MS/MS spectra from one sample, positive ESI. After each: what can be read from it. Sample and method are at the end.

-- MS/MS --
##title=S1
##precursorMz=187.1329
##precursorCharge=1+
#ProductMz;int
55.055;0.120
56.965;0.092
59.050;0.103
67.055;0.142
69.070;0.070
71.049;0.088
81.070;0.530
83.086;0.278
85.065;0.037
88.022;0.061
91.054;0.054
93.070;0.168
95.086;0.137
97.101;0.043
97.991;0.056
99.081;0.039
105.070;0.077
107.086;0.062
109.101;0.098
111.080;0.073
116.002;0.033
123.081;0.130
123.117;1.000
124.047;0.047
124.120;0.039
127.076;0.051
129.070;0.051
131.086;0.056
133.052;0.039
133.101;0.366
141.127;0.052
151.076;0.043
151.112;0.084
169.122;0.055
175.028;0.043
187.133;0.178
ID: C10H19O3+; most likely C10H18O3 as [M+H]+. No structure assigned. Eluted at 3.3 min.
Annotated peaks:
  m/z 55.055 C4H7+
  m/z 59.050 C3H7O+
  m/z 67.055 C5H7+
  m/z 69.070 C5H9+
  m/z 71.049 C4H7O+
  m/z 81.070 C6H9+
  m/z 83.086 C6H11+
  m/z 91.054 C7H7+ (loss of C3H12O3)
  m/z 93.070 C7H9+ (loss of C3H10O3)
  m/z 95.086 C7H11+ (loss of C3H8O3)
  m/z 97.101 C7H13+ (loss of C3H6O3)
  m/z 105.070 C8H9+ (loss of C2H10O3)
  m/z 107.086 C8H11+ (loss of C2H8O3)
  m/z 109.101 C8H13+ (loss of C2H6O3)
  m/z 111.080 C7H11O+ (loss of C3H8O2)
  m/z 123.117 C9H15+ (loss of CH2O2 + H2O)
  m/z 127.076 C7H11O2+ (loss of C3H8O)
  m/z 141.127 C9H17O+ (loss of CH2O2)
  m/z 151.112 C10H15O+ (loss of 2 H2O)
  m/z 169.122 C10H17O2+ (loss of H2O)
  m/z 187.133 precursor

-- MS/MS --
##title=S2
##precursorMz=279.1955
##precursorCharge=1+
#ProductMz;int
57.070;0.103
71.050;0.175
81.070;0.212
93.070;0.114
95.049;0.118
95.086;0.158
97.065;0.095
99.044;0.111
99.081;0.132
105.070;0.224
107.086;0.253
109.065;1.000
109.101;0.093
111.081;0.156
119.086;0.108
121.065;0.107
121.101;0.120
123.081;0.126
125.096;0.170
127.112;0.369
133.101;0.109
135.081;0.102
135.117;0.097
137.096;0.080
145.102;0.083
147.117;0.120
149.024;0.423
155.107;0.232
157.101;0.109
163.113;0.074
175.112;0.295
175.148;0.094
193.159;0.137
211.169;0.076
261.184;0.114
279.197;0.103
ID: Composition C17H27O3+; not identified further. Eluted at 3.3 min.
Annotated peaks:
  m/z 57.070 C4H9+
  m/z 71.050 C4H7O+
  m/z 81.070 C6H9+
  m/z 93.070 C7H9+
  m/z 95.049 C6H7O+
  m/z 95.086 C7H11+
  m/z 97.065 C6H9O+
  m/z 99.044 C5H7O2+
  m/z 99.081 C6H11O+
  m/z 105.070 C8H9+
  m/z 107.086 C8H11+
  m/z 109.065 C7H9O+
  m/z 109.101 C8H13+
  m/z 111.081 C7H11O+
  m/z 119.086 C9H11+
  m/z 121.065 C8H9O+
  m/z 127.112 C8H15O+
  m/z 135.081 C9H11O+
  m/z 135.117 C10H15+
  m/z 137.096 C9H13O+
  m/z 145.102 C11H13+
  m/z 147.117 C11H15+
  m/z 155.107 C9H15O2+
  m/z 163.113 C11H15O+
  m/z 175.112 C12H15O+
  m/z 175.148 C13H19+
  m/z 193.159 C13H21O+ (loss of C4H6O2)
  m/z 211.169 C13H23O2+ (loss of C4H4O)
  m/z 261.184 C17H25O2+ (loss of H2O)
  m/z 279.197 precursor

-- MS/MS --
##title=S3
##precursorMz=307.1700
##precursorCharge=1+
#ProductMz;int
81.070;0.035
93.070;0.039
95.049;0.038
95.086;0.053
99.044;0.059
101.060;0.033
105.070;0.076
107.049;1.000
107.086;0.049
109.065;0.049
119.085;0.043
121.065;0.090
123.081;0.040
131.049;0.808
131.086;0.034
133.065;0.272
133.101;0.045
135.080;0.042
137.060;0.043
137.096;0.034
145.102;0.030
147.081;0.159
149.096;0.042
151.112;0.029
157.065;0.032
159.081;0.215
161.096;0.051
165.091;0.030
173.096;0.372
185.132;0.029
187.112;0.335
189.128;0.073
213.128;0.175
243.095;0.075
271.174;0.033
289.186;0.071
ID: Composition C21H23O2+; not identified further. Eluted at 3.3 min.
Annotated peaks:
  m/z 95.086 C7H11+
  m/z 99.044 C5H7O2+
  m/z 105.070 C8H9+
  m/z 107.049 C7H7O+
  m/z 107.086 C8H11+
  m/z 109.065 C7H9O+
  m/z 119.085 C9H11+
  m/z 121.065 C8H9O+
  m/z 131.049 C9H7O+
  m/z 133.065 C9H9O+
  m/z 135.080 C9H11O+
  m/z 137.060 C8H9O2+
  m/z 147.081 C10H11O+
  m/z 149.096 C10H13O+
  m/z 159.081 C11H11O+
  m/z 161.096 C11H13O+
  m/z 173.096 C12H13O+
  m/z 187.112 C13H15O+
  m/z 189.128 C13H17O+
  m/z 213.128 C15H17O+ (loss of C6H6O)

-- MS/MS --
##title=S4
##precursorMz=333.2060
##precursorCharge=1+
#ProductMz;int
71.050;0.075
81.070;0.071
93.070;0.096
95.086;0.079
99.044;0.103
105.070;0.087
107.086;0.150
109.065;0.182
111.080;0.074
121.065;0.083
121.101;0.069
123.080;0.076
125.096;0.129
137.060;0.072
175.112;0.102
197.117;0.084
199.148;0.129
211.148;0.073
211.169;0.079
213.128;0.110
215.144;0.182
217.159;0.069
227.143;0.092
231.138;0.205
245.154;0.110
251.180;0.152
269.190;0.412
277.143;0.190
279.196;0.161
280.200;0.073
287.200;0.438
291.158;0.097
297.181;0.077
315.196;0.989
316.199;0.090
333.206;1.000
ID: Composition C20H29O4+; not identified further. Eluted at 3.3 min.
Annotated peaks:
  m/z 71.050 C4H7O+
  m/z 81.070 C6H9+
  m/z 93.070 C7H9+
  m/z 95.086 C7H11+
  m/z 99.044 C5H7O2+
  m/z 105.070 C8H9+
  m/z 107.086 C8H11+
  m/z 109.065 C7H9O+
  m/z 111.080 C7H11O+
  m/z 121.065 C8H9O+
  m/z 137.060 C8H9O2+
  m/z 175.112 C12H15O+
  m/z 197.117 C11H17O3+
  m/z 199.148 C15H19+
  m/z 211.148 C16H19+
  m/z 211.169 C13H23O2+
  m/z 213.128 C15H17O+
  m/z 215.144 C15H19O+
  m/z 217.159 C15H21O+
  m/z 227.143 C16H19O+
  m/z 231.138 C15H19O2+
  m/z 245.154 C16H21O2+ (loss of C4H8O2)
  m/z 251.180 C19H23+ (loss of CH6O4)
  m/z 269.190 C19H25O+ (loss of CH2O2 + H2O)
  m/z 277.143 C16H21O4+ (loss of C4H8)
  m/z 279.196 C17H27O3+ (loss of C3H2O)
  m/z 287.200 C19H27O2+ (loss of CH2O2)
  m/z 291.158 C17H23O4+ (loss of C3H6)
  m/z 315.196 C20H27O3+ (loss of H2O)
  m/z 333.206 precursor

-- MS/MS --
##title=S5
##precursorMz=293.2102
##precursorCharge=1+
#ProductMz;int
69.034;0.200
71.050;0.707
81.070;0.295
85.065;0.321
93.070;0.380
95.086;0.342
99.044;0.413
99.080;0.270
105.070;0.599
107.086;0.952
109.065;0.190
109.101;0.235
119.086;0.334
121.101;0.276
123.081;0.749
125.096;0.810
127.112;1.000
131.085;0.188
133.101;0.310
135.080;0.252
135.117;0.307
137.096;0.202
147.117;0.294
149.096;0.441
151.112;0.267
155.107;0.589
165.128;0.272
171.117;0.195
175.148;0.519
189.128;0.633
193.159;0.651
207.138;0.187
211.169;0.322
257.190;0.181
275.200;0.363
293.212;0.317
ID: Composition C18H29O3+; not identified further. Eluted at 3.3 min.
Annotated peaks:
  m/z 69.034 C4H5O+
  m/z 71.050 C4H7O+
  m/z 81.070 C6H9+
  m/z 85.065 C5H9O+
  m/z 93.070 C7H9+
  m/z 95.086 C7H11+
  m/z 99.044 C5H7O2+
  m/z 99.080 C6H11O+
  m/z 105.070 C8H9+
  m/z 107.086 C8H11+
  m/z 109.065 C7H9O+
  m/z 109.101 C8H13+
  m/z 119.086 C9H11+
  m/z 127.112 C8H15O+
  m/z 131.085 C10H11+
  m/z 135.080 C9H11O+
  m/z 135.117 C10H15+
  m/z 137.096 C9H13O+
  m/z 147.117 C11H15+
  m/z 149.096 C10H13O+
  m/z 151.112 C10H15O+
  m/z 155.107 C9H15O2+
  m/z 165.128 C11H17O+
  m/z 175.148 C13H19+
  m/z 189.128 C13H17O+
  m/z 193.159 C13H21O+
  m/z 207.138 C13H19O2+ (loss of C5H10O)
  m/z 211.169 C13H23O2+ (loss of C5H6O)
  m/z 257.190 C18H25O+ (loss of 2 H2O)
  m/z 275.200 C18H27O2+ (loss of H2O)
  m/z 293.212 precursor

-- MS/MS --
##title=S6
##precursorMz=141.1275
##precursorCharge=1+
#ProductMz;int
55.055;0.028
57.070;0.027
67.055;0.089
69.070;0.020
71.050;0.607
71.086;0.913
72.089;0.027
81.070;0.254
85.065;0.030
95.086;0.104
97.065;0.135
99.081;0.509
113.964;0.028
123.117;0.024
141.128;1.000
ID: Composition C9H17O+; not identified further. Eluted at 3.3 min.
Annotated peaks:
  m/z 67.055 C5H7+ (loss of C4H10O)
  m/z 71.050 C4H7O+ (loss of C5H10)
  m/z 71.086 C5H11+ (loss of C4H6O)
  m/z 81.070 C6H9+ (loss of C3H8O)
  m/z 95.086 C7H11+ (loss of C2H6O)
  m/z 97.065 C6H9O+ (loss of C3H8)
  m/z 99.081 C6H11O+ (loss of C3H6)
  m/z 141.128 precursor

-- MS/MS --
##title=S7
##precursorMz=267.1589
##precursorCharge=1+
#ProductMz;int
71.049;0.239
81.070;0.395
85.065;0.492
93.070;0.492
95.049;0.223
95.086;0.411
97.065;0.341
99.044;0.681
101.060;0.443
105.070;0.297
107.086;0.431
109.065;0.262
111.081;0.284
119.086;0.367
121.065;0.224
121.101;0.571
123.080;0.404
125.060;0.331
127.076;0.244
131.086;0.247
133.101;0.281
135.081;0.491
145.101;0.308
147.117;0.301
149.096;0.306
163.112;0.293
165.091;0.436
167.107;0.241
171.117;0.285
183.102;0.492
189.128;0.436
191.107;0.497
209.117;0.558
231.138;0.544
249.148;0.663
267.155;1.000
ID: No annotation. Eluted at 3.3 min.

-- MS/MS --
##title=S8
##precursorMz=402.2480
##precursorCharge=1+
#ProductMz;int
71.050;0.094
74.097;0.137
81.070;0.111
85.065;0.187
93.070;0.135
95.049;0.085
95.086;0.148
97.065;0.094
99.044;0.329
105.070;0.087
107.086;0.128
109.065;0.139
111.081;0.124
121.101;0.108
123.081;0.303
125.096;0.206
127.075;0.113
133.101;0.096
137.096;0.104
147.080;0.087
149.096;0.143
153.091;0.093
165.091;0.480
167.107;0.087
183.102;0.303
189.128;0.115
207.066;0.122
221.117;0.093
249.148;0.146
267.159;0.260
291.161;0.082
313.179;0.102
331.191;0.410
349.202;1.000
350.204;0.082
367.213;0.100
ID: C20H36NO7+; most likely C20H32O7 as [M+NH4]+. No structure assigned. Eluted at 3.4 min.
Annotated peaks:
  m/z 71.050 C4H7O+
  m/z 81.070 C6H9+
  m/z 85.065 C5H9O+
  m/z 93.070 C7H9+
  m/z 95.049 C6H7O+
  m/z 95.086 C7H11+
  m/z 97.065 C6H9O+
  m/z 99.044 C5H7O2+
  m/z 105.070 C8H9+
  m/z 107.086 C8H11+
  m/z 109.065 C7H9O+
  m/z 111.081 C7H11O+
  m/z 127.075 C7H11O2+
  m/z 137.096 C9H13O+
  m/z 147.080 C10H11O+
  m/z 149.096 C10H13O+
  m/z 153.091 C9H13O2+
  m/z 165.091 C10H13O2+
  m/z 167.107 C10H15O2+
  m/z 183.102 C10H15O3+
  m/z 189.128 C13H17O+
  m/z 207.066 C11H11O4+
  m/z 221.117 C13H17O3+
  m/z 267.159 C15H23O4+
  m/z 291.161 C17H23O4+
  m/z 313.179 C20H25O3+ (loss of H11NO4)
  m/z 331.191 C20H27O4+ (loss of H9NO3)
  m/z 349.202 C20H29O5+ (loss of 2 H2O + NH3)
  m/z 367.213 C20H31O6+ (loss of H2O + NH3)

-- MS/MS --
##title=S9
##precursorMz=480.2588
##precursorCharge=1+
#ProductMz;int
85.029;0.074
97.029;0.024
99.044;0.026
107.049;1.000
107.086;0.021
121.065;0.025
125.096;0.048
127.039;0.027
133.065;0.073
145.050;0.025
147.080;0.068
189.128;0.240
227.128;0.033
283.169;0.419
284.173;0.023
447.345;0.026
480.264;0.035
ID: Putatively 2-[1,7-bis(4-hydroxyphenyl)heptan-3-yloxy]-6-(hydroxymethyl)oxane-3,4,5-triol (C25H34O8, [M+NH4]+): OCC1OC(OC(CCCCc2ccc(O)cc2)CCc2ccc(O)cc2)C(O)C(O)C1O Stereochemistry is not determined. (Diarylheptanoids). Eluted at 3.4 min.
Annotated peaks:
  m/z 85.029 C4H5O2+
  m/z 97.029 C5H5O2+
  m/z 107.049 C7H7O+
  m/z 121.065 C8H9O+
  m/z 127.039 C6H7O3+
  m/z 133.065 C9H9O+
  m/z 145.050 C6H9O4+
  m/z 147.080 C10H11O+
  m/z 189.128 C13H17O+
  m/z 283.169 C19H23O2+
  m/z 480.264 precursor

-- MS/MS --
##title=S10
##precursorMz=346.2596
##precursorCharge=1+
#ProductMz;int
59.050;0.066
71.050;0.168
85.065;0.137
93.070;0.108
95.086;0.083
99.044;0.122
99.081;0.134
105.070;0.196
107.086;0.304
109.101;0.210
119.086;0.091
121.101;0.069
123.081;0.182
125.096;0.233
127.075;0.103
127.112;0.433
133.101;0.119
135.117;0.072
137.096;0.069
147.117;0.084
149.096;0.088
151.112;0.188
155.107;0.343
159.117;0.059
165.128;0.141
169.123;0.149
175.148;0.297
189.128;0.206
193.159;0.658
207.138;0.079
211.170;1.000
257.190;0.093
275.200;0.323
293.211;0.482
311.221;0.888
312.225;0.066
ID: C18H36NO5+; most likely C18H32O5 as [M+NH4]+. No structure assigned. Eluted at 3.4 min.
Annotated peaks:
  m/z 59.050 C3H7O+
  m/z 71.050 C4H7O+
  m/z 85.065 C5H9O+
  m/z 93.070 C7H9+
  m/z 95.086 C7H11+
  m/z 99.044 C5H7O2+
  m/z 99.081 C6H11O+
  m/z 105.070 C8H9+
  m/z 107.086 C8H11+
  m/z 109.101 C8H13+
  m/z 119.086 C9H11+
  m/z 127.075 C7H11O2+
  m/z 127.112 C8H15O+
  m/z 135.117 C10H15+
  m/z 137.096 C9H13O+
  m/z 147.117 C11H15+
  m/z 149.096 C10H13O+
  m/z 151.112 C10H15O+
  m/z 155.107 C9H15O2+
  m/z 159.117 C12H15+
  m/z 165.128 C11H17O+
  m/z 169.123 C10H17O2+
  m/z 175.148 C13H19+
  m/z 189.128 C13H17O+
  m/z 211.170 C13H23O2+
  m/z 257.190 C18H25O+ (loss of H11NO4)
  m/z 275.200 C18H27O2+ (loss of H9NO3)
  m/z 293.211 C18H29O3+ (loss of 2 H2O + NH3)
  m/z 311.221 C18H31O4+ (loss of H2O + NH3)

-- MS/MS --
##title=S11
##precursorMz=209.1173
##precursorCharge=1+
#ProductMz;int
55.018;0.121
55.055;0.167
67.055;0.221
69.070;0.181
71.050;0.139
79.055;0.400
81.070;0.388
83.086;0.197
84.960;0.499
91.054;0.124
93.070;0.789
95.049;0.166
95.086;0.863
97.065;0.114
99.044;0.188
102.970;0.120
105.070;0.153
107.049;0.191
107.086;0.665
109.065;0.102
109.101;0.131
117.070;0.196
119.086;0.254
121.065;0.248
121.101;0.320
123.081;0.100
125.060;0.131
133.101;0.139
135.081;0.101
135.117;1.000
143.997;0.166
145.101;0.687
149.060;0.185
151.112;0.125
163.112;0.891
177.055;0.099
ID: Composition C12H17O3+; not identified further. Eluted at 3.4 min.
Annotated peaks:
  m/z 55.018 C3H3O+
  m/z 55.055 C4H7+
  m/z 67.055 C5H7+
  m/z 69.070 C5H9+
  m/z 71.050 C4H7O+
  m/z 79.055 C6H7+
  m/z 81.070 C6H9+
  m/z 83.086 C6H11+
  m/z 91.054 C7H7+
  m/z 93.070 C7H9+
  m/z 95.049 C6H7O+
  m/z 95.086 C7H11+
  m/z 97.065 C6H9O+
  m/z 99.044 C5H7O2+
  m/z 105.070 C8H9+
  m/z 107.049 C7H7O+
  m/z 107.086 C8H11+
  m/z 109.065 C7H9O+
  m/z 109.101 C8H13+
  m/z 117.070 C9H9+ (loss of C3H8O3)
  m/z 119.086 C9H11+ (loss of C3H6O3)
  m/z 121.065 C8H9O+ (loss of C4H8O2)
  m/z 125.060 C7H9O2+ (loss of C5H8O)
  m/z 135.081 C9H11O+ (loss of C3H6O2)
  m/z 135.117 C10H15+ (loss of C2H2O3)
  m/z 145.101 C11H13+ (loss of CH2O2 + H2O)
  m/z 149.060 C9H9O2+ (loss of C3H8O)
  m/z 151.112 C10H15O+ (loss of C2H2O2)
  m/z 163.112 C11H15O+ (loss of CH2O2)

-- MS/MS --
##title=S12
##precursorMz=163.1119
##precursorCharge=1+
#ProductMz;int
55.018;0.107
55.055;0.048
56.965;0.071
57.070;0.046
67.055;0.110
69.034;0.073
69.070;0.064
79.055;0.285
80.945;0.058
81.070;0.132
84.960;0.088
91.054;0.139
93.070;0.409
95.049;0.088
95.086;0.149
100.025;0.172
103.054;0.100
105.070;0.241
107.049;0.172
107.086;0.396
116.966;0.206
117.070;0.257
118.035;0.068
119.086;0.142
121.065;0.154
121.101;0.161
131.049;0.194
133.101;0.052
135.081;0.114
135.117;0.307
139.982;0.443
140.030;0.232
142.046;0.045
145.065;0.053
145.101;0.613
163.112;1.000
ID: Composition C11H15O+; not identified further. Eluted at 3.4 min.
Annotated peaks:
  m/z 55.018 C3H3O+
  m/z 55.055 C4H7+
  m/z 57.070 C4H9+
  m/z 67.055 C5H7+ (loss of C6H8O)
  m/z 69.034 C4H5O+ (loss of C7H10)
  m/z 69.070 C5H9+ (loss of C6H6O)
  m/z 79.055 C6H7+ (loss of C5H8O)
  m/z 81.070 C6H9+ (loss of C5H6O)
  m/z 91.054 C7H7+ (loss of C4H8O)
  m/z 93.070 C7H9+ (loss of C4H6O)
  m/z 95.049 C6H7O+ (loss of C5H8)
  m/z 95.086 C7H11+ (loss of C4H4O)
  m/z 103.054 C8H7+ (loss of C3H8O)
  m/z 105.070 C8H9+ (loss of C3H6O)
  m/z 107.049 C7H7O+ (loss of C4H8)
  m/z 107.086 C8H11+ (loss of C3H4O)
  m/z 117.070 C9H9+ (loss of C2H6O)
  m/z 119.086 C9H11+ (loss of C2H4O)
  m/z 121.065 C8H9O+ (loss of C3H6)
  m/z 135.081 C9H11O+ (loss of C2H4)
  m/z 135.117 C10H15+ (loss of CO)
  m/z 145.101 C11H13+ (loss of H2O)
  m/z 163.112 precursor

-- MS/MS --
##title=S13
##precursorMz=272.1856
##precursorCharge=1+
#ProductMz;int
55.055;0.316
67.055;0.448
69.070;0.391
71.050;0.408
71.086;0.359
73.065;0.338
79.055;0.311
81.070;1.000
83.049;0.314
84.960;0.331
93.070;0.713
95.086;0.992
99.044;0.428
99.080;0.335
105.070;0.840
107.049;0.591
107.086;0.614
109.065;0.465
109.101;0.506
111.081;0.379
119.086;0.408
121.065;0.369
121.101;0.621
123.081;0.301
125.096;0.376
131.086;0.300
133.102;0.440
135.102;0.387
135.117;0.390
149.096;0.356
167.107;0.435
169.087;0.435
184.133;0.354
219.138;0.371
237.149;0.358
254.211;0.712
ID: Composition C14H26NO4+; not identified further. Eluted at 3.4 min.
Annotated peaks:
  m/z 55.055 C4H7+
  m/z 67.055 C5H7+
  m/z 69.070 C5H9+
  m/z 71.050 C4H7O+
  m/z 71.086 C5H11+
  m/z 73.065 C4H9O+
  m/z 79.055 C6H7+
  m/z 81.070 C6H9+
  m/z 83.049 C5H7O+
  m/z 93.070 C7H9+
  m/z 95.086 C7H11+
  m/z 99.044 C5H7O2+
  m/z 99.080 C6H11O+
  m/z 105.070 C8H9+
  m/z 107.049 C7H7O+
  m/z 107.086 C8H11+
  m/z 109.065 C7H9O+
  m/z 109.101 C8H13+
  m/z 111.081 C7H11O+
  m/z 119.086 C9H11+
  m/z 121.065 C8H9O+
  m/z 131.086 C10H11+
  m/z 135.102 C6H15O3+
  m/z 135.117 C10H15+
  m/z 149.096 C10H13O+
  m/z 167.107 C10H15O2+
  m/z 169.087 C9H13O3+
  m/z 184.133 C10H18NO2+ (loss of C4H8O2)
  m/z 219.138 C14H19O2+ (loss of 2 H2O + NH3)
  m/z 237.149 C14H21O3+ (loss of H2O + NH3)

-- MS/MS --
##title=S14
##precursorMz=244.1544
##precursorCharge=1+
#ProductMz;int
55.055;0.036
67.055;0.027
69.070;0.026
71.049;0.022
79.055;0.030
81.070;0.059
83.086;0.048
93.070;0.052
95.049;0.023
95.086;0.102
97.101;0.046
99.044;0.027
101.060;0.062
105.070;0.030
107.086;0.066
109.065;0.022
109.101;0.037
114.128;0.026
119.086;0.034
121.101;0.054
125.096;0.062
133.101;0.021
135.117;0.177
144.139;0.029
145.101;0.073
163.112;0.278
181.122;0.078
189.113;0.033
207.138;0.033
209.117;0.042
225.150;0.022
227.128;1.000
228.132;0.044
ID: Composition C12H22NO4+; not identified further. Eluted at 3.4 min.
Annotated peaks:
  m/z 81.070 C6H9+
  m/z 83.086 C6H11+
  m/z 93.070 C7H9+
  m/z 95.086 C7H11+
  m/z 97.101 C7H13+
  m/z 101.060 C5H9O2+
  m/z 107.086 C8H11+
  m/z 135.117 C10H15+
  m/z 145.101 C11H13+ (loss of CH9NO4)
  m/z 163.112 C11H15O+ (loss of CH7NO3)
  m/z 181.122 C11H17O2+ (loss of CH5NO2)
  m/z 209.117 C12H17O3+ (loss of H2O + NH3)
  m/z 227.128 C12H19O4+ (loss of NH3)

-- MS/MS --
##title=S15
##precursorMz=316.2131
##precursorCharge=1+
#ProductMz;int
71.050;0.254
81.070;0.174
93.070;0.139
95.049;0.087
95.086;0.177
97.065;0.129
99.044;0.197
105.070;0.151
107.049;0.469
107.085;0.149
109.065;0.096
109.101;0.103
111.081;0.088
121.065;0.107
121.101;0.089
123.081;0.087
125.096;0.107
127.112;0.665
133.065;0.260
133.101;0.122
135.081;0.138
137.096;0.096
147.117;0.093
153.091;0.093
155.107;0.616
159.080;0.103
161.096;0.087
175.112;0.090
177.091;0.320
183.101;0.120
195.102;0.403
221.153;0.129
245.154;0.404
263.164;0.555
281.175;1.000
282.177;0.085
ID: C16H30NO5+; most likely C16H26O5 as [M+NH4]+. No structure assigned. Eluted at 3.4 min.
Annotated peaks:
  m/z 71.050 C4H7O+
  m/z 81.070 C6H9+
  m/z 93.070 C7H9+
  m/z 95.049 C6H7O+
  m/z 95.086 C7H11+
  m/z 97.065 C6H9O+
  m/z 99.044 C5H7O2+
  m/z 105.070 C8H9+
  m/z 107.049 C7H7O+
  m/z 107.085 C8H11+
  m/z 109.065 C7H9O+
  m/z 109.101 C8H13+
  m/z 111.081 C7H11O+
  m/z 121.065 C8H9O+
  m/z 127.112 C8H15O+
  m/z 133.065 C9H9O+
  m/z 135.081 C9H11O+
  m/z 137.096 C9H13O+
  m/z 147.117 C11H15+
  m/z 153.091 C9H13O2+
  m/z 155.107 C9H15O2+
  m/z 159.080 C11H11O+
  m/z 161.096 C11H13O+
  m/z 183.101 C10H15O3+
  m/z 221.153 C14H21O2+ (loss of C2H9NO3)
  m/z 245.154 C16H21O2+ (loss of H9NO3)
  m/z 263.164 C16H23O3+ (loss of 2 H2O + NH3)
  m/z 281.175 C16H25O4+ (loss of H2O + NH3)

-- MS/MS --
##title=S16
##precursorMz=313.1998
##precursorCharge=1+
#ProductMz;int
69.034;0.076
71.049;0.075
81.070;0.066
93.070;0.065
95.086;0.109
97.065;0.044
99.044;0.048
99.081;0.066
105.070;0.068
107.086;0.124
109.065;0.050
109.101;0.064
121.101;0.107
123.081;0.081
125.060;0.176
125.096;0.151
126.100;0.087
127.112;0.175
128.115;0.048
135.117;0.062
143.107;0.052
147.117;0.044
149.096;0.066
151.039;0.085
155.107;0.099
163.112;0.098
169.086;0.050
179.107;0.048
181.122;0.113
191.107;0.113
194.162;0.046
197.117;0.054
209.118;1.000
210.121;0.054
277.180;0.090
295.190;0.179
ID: Composition C17H29O5+; not identified further. Eluted at 3.4 min.
Annotated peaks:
  m/z 69.034 C4H5O+
  m/z 71.049 C4H7O+
  m/z 81.070 C6H9+
  m/z 93.070 C7H9+
  m/z 95.086 C7H11+
  m/z 97.065 C6H9O+
  m/z 99.044 C5H7O2+
  m/z 99.081 C6H11O+
  m/z 105.070 C8H9+
  m/z 107.086 C8H11+
  m/z 109.065 C7H9O+
  m/z 109.101 C8H13+
  m/z 125.060 C7H9O2+
  m/z 127.112 C8H15O+
  m/z 135.117 C10H15+
  m/z 143.107 C8H15O2+
  m/z 147.117 C11H15+
  m/z 149.096 C10H13O+
  m/z 151.039 C8H7O3+
  m/z 155.107 C9H15O2+
  m/z 163.112 C11H15O+
  m/z 169.086 C9H13O3+
  m/z 179.107 C11H15O2+
  m/z 181.122 C11H17O2+
  m/z 197.117 C11H17O3+
  m/z 209.118 C12H17O3+
  m/z 277.180 C17H25O3+ (loss of 2 H2O)
  m/z 295.190 C17H27O4+ (loss of H2O)

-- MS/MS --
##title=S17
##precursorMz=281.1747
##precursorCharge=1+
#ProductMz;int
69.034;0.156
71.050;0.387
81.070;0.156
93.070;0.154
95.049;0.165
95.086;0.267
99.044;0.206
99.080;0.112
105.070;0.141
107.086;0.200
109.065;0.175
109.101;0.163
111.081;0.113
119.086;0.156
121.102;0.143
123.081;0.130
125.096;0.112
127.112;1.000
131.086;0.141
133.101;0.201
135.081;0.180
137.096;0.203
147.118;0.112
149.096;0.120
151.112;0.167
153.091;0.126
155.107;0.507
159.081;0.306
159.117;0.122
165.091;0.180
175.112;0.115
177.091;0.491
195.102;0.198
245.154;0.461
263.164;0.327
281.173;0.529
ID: No annotation. Eluted at 3.4 min.

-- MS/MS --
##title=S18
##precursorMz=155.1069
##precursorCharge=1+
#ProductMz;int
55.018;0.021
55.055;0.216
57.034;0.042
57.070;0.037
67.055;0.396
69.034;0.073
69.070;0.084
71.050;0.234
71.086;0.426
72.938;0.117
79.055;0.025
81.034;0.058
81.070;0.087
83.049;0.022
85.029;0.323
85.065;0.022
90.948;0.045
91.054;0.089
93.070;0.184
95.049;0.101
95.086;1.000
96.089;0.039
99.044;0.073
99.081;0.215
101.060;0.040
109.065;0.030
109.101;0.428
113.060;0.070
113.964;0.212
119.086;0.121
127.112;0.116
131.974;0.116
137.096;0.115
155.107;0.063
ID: Composition C9H15O2+; not identified further. Eluted at 3.4 min.
Annotated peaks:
  m/z 55.055 C4H7+
  m/z 57.034 C3H5O+ (loss of C6H10O)
  m/z 67.055 C5H7+ (loss of C4H8O2)
  m/z 69.034 C4H5O+ (loss of C5H10O)
  m/z 69.070 C5H9+ (loss of C4H6O2)
  m/z 71.050 C4H7O+ (loss of C5H8O)
  m/z 71.086 C5H11+ (loss of C4H4O2)
  m/z 81.034 C5H5O+ (loss of C4H10O)
  m/z 81.070 C6H9+ (loss of C3H6O2)
  m/z 85.029 C4H5O2+ (loss of C5H10)
  m/z 91.054 C7H7+ (loss of C2H8O2)
  m/z 93.070 C7H9+ (loss of C2H6O2)
  m/z 95.049 C6H7O+ (loss of C3H8O)
  m/z 95.086 C7H11+ (loss of C2H4O2)
  m/z 99.044 C5H7O2+ (loss of C4H8)
  m/z 99.081 C6H11O+ (loss of C3H4O)
  m/z 109.101 C8H13+ (loss of CH2O2)
  m/z 113.060 C6H9O2+ (loss of C3H6)
  m/z 119.086 C9H11+ (loss of 2 H2O)
  m/z 127.112 C8H15O+ (loss of CO)
  m/z 137.096 C9H13O+ (loss of H2O)
  m/z 155.107 precursor

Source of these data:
Source: Homo sapiens
Instrument: Q Exactive
Study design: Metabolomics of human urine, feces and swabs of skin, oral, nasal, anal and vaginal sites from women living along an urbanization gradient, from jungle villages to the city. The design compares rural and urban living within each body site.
This injection: clinical group: healthy; material: vagina; extract: ethanol-water (9:1); method: C18 positive ESI, Q Exactive
Project: Amerindians UrbanizationGradient
